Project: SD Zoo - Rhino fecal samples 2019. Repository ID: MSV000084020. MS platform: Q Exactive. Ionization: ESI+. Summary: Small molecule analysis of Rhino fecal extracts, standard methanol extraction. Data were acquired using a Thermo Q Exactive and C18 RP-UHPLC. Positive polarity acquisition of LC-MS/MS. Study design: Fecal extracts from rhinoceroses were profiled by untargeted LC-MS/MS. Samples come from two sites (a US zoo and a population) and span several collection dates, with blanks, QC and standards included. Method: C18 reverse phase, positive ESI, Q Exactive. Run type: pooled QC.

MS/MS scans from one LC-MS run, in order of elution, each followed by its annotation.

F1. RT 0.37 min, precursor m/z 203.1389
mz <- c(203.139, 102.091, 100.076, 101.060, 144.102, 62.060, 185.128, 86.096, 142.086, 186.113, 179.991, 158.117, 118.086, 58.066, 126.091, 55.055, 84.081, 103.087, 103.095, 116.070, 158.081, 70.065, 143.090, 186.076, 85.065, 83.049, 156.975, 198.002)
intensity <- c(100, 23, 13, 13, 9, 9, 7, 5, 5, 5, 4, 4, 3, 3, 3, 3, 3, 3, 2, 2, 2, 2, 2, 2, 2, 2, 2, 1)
assignment <- c("C9H19N2O3+ precursor", "C5H12NO+", "C5H10NO+", "C5H9O2+", "C7H14NO2+", "C2H8NO+", "C9H17N2O2+", "C5H12N+", "C7H12NO2+", "C9H16NO3+", NA, "C8H16NO2+", "C5H12NO2+", "C3H8N+", "C7H12NO+", "C4H7+", "C5H10N+", "C4H11N2O+", NA, "C5H10NO2+", "C7H12NO3+", "C4H8N+", NA, NA, "C5H9O+", "C5H7O+", NA, NA)
Assignment: Composition C9H19N2O3+; not identified further. Confidence 0.99.

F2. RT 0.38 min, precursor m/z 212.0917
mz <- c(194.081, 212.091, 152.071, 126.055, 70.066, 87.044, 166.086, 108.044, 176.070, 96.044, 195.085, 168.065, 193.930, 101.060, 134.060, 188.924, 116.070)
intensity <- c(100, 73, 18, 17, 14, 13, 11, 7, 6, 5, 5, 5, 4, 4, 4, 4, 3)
assignment <- c("C10H12NO3+", "C10H14NO4+ precursor", "C8H10NO2+", "C6H8NO2+", NA, "C4H7O2+", "C9H12NO2+", "C6H6NO+", "C10H10NO2+", "C5H6NO+", NA, "C8H10NO3+", NA, NA, NA, NA, NA)
Assignment: Composition C10H14NO4+; not identified further. Confidence 1.00.

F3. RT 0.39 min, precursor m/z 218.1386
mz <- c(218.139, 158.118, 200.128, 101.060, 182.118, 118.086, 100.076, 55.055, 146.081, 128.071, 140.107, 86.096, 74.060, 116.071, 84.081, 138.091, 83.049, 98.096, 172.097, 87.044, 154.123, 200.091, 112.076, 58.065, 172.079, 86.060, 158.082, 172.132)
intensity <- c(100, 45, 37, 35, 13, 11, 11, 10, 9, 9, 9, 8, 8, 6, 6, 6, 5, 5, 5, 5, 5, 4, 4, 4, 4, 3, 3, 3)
assignment <- c("C10H20NO4+ precursor", "C8H16NO2+", "C10H18NO3+", "C5H9O2+", "C10H16NO2+", "C5H12NO2+", "C5H10NO+", "C4H7+", "C6H12NO3+", "C6H10NO2+", "C8H14NO+", "C5H12N+", "C3H8NO+", "C5H10NO2+", "C5H10N+", "C8H12NO+", "C5H7O+", "C6H12N+", "C8H14NO3+", "C4H7O2+", "C9H16NO+", NA, "C6H10NO+", "C3H8N+", NA, "C4H8NO+", NA, "C9H18NO2+")
Assignment: Composition C10H20NO4+; not identified further. Confidence 1.00.

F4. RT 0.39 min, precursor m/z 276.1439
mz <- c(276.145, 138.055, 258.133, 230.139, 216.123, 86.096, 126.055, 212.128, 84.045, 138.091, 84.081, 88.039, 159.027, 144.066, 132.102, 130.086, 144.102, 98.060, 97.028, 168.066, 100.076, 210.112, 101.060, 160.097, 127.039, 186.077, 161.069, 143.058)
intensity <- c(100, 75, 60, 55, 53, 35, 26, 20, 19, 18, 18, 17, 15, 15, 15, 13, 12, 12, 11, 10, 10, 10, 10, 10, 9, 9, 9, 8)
assignment <- c("C12H22NO6+ precursor", "C7H8NO2+", "C12H20NO5+", "C11H20NO4+", "C10H18NO4+", "C5H12N+", "C6H8NO2+", "C11H18NO3+", "C4H6NO+", "C8H12NO+", "C5H10N+", "C3H6NO2+", NA, "C6H10NO3+", "C6H14NO2+", "C6H12NO2+", "C7H14NO2+", "C5H8NO+", "C5H5O2+", NA, "C5H10NO+", "C11H16NO3+", "C5H9O2+", "C7H14NO3+", "C6H7O3+", "C8H12NO4+", NA, NA)
Assignment: Composition C12H22NO6+; not identified further. Confidence 1.00.
Structure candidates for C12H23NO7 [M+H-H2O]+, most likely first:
- CC(C)CC(NC(C=O)C(O)C(O)C(O)CO)C(=O)O 0.25
- CC(C)CC(NCC(=O)C(O)C(O)C(O)CO)C(=O)O 0.06
- not listed 0.69

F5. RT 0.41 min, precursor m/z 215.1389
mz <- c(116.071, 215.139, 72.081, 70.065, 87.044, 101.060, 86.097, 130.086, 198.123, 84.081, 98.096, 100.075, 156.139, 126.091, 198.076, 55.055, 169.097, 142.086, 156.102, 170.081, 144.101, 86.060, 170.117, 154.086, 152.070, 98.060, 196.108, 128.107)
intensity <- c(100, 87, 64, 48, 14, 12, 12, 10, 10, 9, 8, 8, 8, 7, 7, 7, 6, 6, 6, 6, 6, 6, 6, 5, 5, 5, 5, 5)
assignment <- c("C5H10NO2+", "C10H19N2O3+ precursor", "C4H10N+", "C4H8N+", "C4H7O2+", "C5H9O2+", "C5H12N+", "C6H12NO2+", NA, "C5H10N+", "C6H12N+", "C5H10NO+", "C9H18NO+", "C7H12NO+", NA, "C4H7+", "C8H13N2O2+", "C7H12NO2+", "C8H14NO2+", "C8H12NO3+", "C7H14NO2+", "C4H8NO+", "C9H16NO2+", "C8H12NO2+", "C8H10NO2+", "C5H8NO+", NA, "C7H14NO+")
Assignment: Likely formula C10H18N2O3 ([M+H]+, ion C10H19N2O3+). Confidence 0.94.

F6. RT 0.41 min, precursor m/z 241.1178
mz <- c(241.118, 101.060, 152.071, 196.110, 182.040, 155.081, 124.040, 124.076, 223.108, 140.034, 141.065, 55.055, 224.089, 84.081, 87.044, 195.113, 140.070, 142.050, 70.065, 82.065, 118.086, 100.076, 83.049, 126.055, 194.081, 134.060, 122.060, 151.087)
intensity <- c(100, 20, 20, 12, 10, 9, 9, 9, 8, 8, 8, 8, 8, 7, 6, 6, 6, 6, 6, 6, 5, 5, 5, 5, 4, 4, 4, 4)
assignment <- c("C11H17N2O4+ precursor", "C5H9O2+", "C8H10NO2+", NA, NA, "C7H11N2O2+", "C6H6NO2+", "C7H10NO+", "C11H15N2O3+", "C6H6NO3+", "C6H9N2O2+", "C4H7+", NA, "C5H10N+", "C4H7O2+", "C10H15N2O2+", "C7H10NO2+", "C6H8NO3+", "C4H8N+", "C5H8N+", "C5H12NO2+", "C5H10NO+", "C5H7O+", "C6H8NO2+", "C10H12NO3+", "C8H8NO+", "C7H8NO+", "C8H11N2O+")
Assignment: Composition C11H17N2O4+; not identified further. Confidence 0.91.

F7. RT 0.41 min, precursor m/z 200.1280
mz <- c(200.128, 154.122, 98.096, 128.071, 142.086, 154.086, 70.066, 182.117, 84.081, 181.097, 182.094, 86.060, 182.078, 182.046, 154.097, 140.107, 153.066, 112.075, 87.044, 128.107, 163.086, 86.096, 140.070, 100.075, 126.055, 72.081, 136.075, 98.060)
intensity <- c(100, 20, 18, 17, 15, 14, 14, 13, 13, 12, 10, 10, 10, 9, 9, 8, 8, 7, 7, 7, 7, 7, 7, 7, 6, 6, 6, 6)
assignment <- c("C10H18NO3+ precursor", "C9H16NO+", "C6H12N+", "C6H10NO2+", "C7H12NO2+", "C8H12NO2+", "C4H8N+", "C10H16NO2+", "C5H10N+", NA, "C10H14O3+•", "C4H8NO+", NA, NA, NA, "C8H14NO+", NA, "C6H10NO+", "C4H7O2+", "C7H14NO+", NA, "C5H12N+", "C7H10NO2+", "C5H10NO+", "C6H8NO2+", "C4H10N+", "C8H10NO+", "C5H8NO+")
Assignment: Composition C10H18NO3+; not identified further. Confidence 0.99.

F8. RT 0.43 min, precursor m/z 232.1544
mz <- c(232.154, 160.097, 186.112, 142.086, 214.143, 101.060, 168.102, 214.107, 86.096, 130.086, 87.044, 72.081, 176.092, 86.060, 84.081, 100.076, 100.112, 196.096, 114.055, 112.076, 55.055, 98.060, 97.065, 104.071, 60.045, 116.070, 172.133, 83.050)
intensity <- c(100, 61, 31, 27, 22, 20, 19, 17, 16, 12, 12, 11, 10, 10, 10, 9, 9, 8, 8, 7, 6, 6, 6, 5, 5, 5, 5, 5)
assignment <- c("C11H22NO4+ precursor", "C7H14NO3+", "C9H16NO3+", "C7H12NO2+", "C11H20NO3+", "C5H9O2+", "C9H14NO2+", NA, "C5H12N+", "C6H12NO2+", "C4H7O2+", "C4H10N+", "C7H14NO4+", "C4H8NO+", "C5H10N+", "C5H10NO+", "C6H14N+", NA, "C5H8NO2+", "C6H10NO+", "C4H7+", "C5H8NO+", "C6H9O+", "C4H10NO2+", "C2H6NO+", "C5H10NO2+", "C9H18NO2+", "C5H7O+")
Assignment: Composition C11H22NO4+; not identified further. Confidence 0.99.

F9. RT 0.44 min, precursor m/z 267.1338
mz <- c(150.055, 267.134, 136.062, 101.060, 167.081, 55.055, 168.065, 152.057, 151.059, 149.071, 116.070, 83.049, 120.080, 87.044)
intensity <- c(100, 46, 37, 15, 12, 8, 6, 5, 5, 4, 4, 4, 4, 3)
assignment <- c("C8H8NO2+", "C13H19N2O4+ precursor", NA, "C5H9O2+", "C8H11N2O2+", "C4H7+", "C8H10NO3+", NA, NA, "C8H9N2O+", "C5H10NO2+", "C5H7O+", NA, NA)
Assignment: Composition C13H19N2O4+; not identified further. This ion alone may not settle the call. Confidence 0.92.

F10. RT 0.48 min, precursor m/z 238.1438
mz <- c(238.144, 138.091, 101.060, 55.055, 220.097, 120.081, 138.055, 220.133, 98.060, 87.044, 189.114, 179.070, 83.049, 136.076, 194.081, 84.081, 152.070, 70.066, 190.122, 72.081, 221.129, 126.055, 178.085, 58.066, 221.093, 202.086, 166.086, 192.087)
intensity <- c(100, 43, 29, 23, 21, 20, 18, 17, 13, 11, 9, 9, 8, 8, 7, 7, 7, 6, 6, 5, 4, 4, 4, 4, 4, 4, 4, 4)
assignment <- c("C13H20NO3+ precursor", "C8H12NO+", "C5H9O2+", "C4H7+", NA, "C8H10N+", "C7H8NO2+", "C13H18NO2+", "C5H8NO+", "C4H7O2+", "C12H15NO+•", "C10H11O3+", "C5H7O+", "C8H10NO+", "C10H12NO3+", "C5H10N+", "C8H10NO2+", "C4H8N+", "C12H16NO+", "C4H10N+", NA, "C6H8NO2+", "C10H12NO2+", "C3H8N+", NA, NA, "C9H12NO2+", NA)
Assignment: Likely formula C13H19NO3 ([M+H]+, ion C13H20NO3+). Confidence 0.76.
Structure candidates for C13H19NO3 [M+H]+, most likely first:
- 7-Angelylretronecine, CC=C(C)C(=O)OC1CCN2CC=C(CO)C12 0.27
- CC=C(C)C(=O)OCC1=CCC2CCC(O)N12 0.06
- CC=C(C)C(=O)OCC1=CCN2CC(O)CC12 0.04
- not listed 0.63

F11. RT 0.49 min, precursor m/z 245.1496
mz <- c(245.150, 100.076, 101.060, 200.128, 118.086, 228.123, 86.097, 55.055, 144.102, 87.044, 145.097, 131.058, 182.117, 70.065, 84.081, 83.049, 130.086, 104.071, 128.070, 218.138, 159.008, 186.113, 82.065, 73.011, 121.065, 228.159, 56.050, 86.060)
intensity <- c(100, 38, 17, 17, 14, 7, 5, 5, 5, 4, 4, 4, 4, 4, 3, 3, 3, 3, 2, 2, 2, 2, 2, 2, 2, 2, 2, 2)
assignment <- c("C11H21N2O4+ precursor", "C5H10NO+", "C5H9O2+", "C10H18NO3+", "C5H12NO2+", "C11H18NO4+", "C5H12N+", "C4H7+", "C7H14NO2+", "C4H7O2+", "C6H13N2O2+", NA, "C10H16NO2+", "C4H8N+", "C5H10N+", "C5H7O+", "C6H12NO2+", "C4H10NO2+", "C6H10NO2+", "C10H20NO4+", NA, "C9H16NO3+", "C5H8N+", NA, "C8H9O+", NA, "C3H6N+", "C4H8NO+")
Assignment: Composition C11H21N2O4+; not identified further. Confidence 1.00.

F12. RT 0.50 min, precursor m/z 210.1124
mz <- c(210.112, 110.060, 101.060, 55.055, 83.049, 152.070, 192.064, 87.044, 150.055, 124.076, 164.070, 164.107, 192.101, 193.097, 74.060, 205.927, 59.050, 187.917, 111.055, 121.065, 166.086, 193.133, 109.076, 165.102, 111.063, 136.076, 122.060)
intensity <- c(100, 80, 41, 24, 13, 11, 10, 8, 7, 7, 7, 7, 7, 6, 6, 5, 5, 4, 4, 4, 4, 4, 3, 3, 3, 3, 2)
assignment <- c("C11H16NO3+ precursor", "C6H8NO+", "C5H9O2+", "C4H7+", "C5H7O+", "C8H10NO2+", NA, "C4H7O2+", "C8H8NO2+", "C7H10NO+", "C9H10NO2+", "C10H14NO+", "C11H14NO2+", NA, "C3H8NO+", NA, "C3H7O+", NA, NA, "C8H9O+", "C9H12NO2+", NA, NA, NA, NA, NA, NA)
Assignment: Composition C11H16NO3+; not identified further. Confidence 0.99.
Structure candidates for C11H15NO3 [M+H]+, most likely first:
- 5-(4-methyl-2-oxo-1-pyridinyl)pentanoic acid, Cc1ccn(CCCCC(=O)O)c(=O)c1 0.06
- 5-(3-methyl-2-oxo-1-pyridinyl)pentanoic acid, Cc1cccn(CCCCC(=O)O)c1=O 0.04
- not listed 0.90

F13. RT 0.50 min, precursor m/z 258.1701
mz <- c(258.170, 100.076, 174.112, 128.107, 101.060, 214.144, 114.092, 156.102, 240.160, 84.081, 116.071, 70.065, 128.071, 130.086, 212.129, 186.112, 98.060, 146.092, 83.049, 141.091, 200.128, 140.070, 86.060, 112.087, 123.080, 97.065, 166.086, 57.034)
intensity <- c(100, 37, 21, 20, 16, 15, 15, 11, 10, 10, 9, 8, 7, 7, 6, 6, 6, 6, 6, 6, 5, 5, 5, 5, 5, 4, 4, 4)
assignment <- c("C13H24NO4+ precursor", "C5H10NO+", "C8H16NO3+", "C7H14NO+", "C5H9O2+", "C11H20NO3+", "C6H12NO+", "C8H14NO2+", "C13H22NO3+", "C5H10N+", "C5H10NO2+", "C4H8N+", "C6H10NO2+", "C6H12NO2+", "C11H18NO3+", "C9H16NO3+", "C5H8NO+", NA, "C5H7O+", "C8H13O2+", "C10H18NO3+", "C7H10NO2+", "C4H8NO+", NA, "C8H11O+", "C6H9O+", NA, "C3H5O+")
Assignment: Composition C13H24NO4+; not identified further. Confidence 0.93.

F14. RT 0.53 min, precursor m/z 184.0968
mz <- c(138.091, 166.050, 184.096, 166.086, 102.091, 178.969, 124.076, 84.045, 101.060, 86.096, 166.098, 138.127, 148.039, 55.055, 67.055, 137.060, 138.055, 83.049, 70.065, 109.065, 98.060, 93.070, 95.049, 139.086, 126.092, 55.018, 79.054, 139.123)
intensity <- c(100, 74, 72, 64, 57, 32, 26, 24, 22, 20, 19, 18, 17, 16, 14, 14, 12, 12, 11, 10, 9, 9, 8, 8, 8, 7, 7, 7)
assignment <- c("C8H12NO+", NA, "C9H14NO3+ precursor", "C9H12NO2+", "C5H12NO+", NA, "C7H10NO+", "C4H6NO+", "C5H9O2+", "C5H12N+", NA, NA, NA, "C4H7+", "C5H7+", "C8H9O2+", "C7H8NO2+", "C5H7O+", "C4H8N+", "C7H9O+", "C5H8NO+", "C7H9+", "C6H7O+", NA, "C7H12NO+", "C3H3O+", "C6H7+", NA)
Assignment: Composition C9H14NO3+; not identified further. Confidence 0.99.

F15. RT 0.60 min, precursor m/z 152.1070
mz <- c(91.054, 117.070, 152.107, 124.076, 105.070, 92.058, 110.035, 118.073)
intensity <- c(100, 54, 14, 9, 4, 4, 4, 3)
assignment <- c("C7H7+", "C9H9+", "C9H14NO+ precursor", "C7H10NO+", "C8H9+", NA, NA, NA)
Assignment: Composition C9H14NO+; not identified further. Confidence 1.00.

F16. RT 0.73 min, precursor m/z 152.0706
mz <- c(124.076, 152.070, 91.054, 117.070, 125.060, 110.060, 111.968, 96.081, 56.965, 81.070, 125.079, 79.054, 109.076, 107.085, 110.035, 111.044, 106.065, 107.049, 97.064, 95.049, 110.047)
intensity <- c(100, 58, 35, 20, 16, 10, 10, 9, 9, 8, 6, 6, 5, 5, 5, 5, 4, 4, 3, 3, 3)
assignment <- c("C7H10NO+", "C8H10NO2+ precursor", "C7H7+", NA, "C7H9O2+", "C6H8NO+", NA, "C6H10N+", NA, "C6H9+", NA, "C6H7+", NA, NA, NA, "C6H7O2+", NA, NA, NA, NA, NA)
Assignment: Composition C8H10NO2+; not identified further. Confidence 0.95.
Structure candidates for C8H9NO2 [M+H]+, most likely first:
- 4,5,6,7-tetrahydroisoindole-1,3-dione, O=C1NC(=O)C2=C1CCCC2 0.15
- not listed 0.85

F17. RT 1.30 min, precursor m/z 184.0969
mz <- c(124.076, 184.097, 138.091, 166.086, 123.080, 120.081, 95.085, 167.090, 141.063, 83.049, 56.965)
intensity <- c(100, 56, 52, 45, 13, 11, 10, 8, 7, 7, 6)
assignment <- c("C7H10NO+", "C9H14NO3+ precursor", "C8H12NO+", "C9H12NO2+", "C8H11O+", "C8H10N+", "C7H11+", NA, NA, "C5H7O+", NA)
Assignment: Composition C9H14NO3+; not identified further. Confidence 1.00.

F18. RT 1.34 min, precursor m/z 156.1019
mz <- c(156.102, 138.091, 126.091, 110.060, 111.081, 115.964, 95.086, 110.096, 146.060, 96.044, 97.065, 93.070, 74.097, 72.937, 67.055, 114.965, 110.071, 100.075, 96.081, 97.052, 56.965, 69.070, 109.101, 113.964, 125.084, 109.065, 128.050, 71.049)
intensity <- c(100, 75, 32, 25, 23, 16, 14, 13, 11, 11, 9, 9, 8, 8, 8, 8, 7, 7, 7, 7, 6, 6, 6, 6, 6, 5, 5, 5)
assignment <- c("C8H14NO2+ precursor", "C8H12NO+", "C7H12NO+", "C6H8NO+", "C7H11O+", NA, "C7H11+", "C7H12N+", NA, "C5H6NO+", "C6H9O+", "C7H9+", "C4H12N+", NA, "C5H7+", NA, NA, "C5H10NO+", "C6H10N+", NA, NA, "C5H9+", NA, NA, NA, "C7H9O+", NA, "C4H7O+")
Assignment: Likely formula C8H13NO2 ([M+H]+, ion C8H14NO2+). Confidence 0.76.

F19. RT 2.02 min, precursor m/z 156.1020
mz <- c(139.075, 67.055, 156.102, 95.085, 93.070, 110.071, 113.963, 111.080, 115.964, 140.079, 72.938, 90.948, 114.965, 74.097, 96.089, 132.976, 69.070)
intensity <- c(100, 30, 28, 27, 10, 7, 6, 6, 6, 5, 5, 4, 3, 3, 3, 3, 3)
assignment <- c("C8H11O2+", "C5H7+", "C8H14NO2+ precursor", "C7H11+", "C7H9+", NA, NA, "C7H11O+", NA, NA, NA, NA, NA, NA, NA, NA, NA)
Assignment: Composition C8H14NO2+; not identified further. Confidence 0.99.

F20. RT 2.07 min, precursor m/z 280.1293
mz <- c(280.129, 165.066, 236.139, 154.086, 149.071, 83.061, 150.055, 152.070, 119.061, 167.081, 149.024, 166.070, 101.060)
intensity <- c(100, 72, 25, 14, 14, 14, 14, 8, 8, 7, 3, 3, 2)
assignment <- c("C13H18N3O4+ precursor", "C8H9N2O2+", "C12H18N3O2+", "C8H12NO2+", "C8H9N2O+", "C4H7N2+", "C8H8NO2+", "C8H10NO2+", "C7H7N2+", "C8H11N2O2+", "C8H5O3+", NA, NA)
Assignment: C13H18N3O4+ fits the precursor and fragments; [M+H]+ of C13H17N3O4. Structure not assigned.

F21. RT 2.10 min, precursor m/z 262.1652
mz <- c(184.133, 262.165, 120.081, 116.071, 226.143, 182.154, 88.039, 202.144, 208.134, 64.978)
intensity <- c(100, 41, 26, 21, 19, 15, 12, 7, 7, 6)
assignment <- c("C10H18NO2+", "C12H24NO5+ precursor", "C8H10N+", "C5H10NO2+", "C12H20NO3+", "C11H20NO+", "C3H6NO2+", "C10H20NO3+", "C12H18NO2+", NA)
Assignment: Likely formula C12H23NO5 ([M+H]+, ion C12H24NO5+). Confidence 0.96.

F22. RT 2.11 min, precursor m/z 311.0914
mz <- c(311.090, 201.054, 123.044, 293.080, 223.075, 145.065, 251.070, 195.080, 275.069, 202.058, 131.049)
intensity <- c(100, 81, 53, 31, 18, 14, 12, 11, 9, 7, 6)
assignment <- c("C18H15O5+ precursor", "C12H9O3+", "C7H7O2+", "C18H13O4+", "C15H11O2+", "C10H9O+", "C16H11O3+", "C14H11O+", NA, NA, "C9H7O+")
Assignment: Likely formula C18H14O5 ([M+H]+, ion C18H15O5+). Confidence 0.78.
Structure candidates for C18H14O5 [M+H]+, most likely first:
- O=C1Oc2ccc(O)cc2C=CC2Oc3cc(O)ccc3CC12 0.07
- 4-[2-(3,4-dihydroxyphenyl)ethenyl]naphthalene-1,2,8-triol, Oc1ccc(C=Cc2cc(O)c(O)c3c(O)cccc23)cc1O 0.06
- not listed 0.87
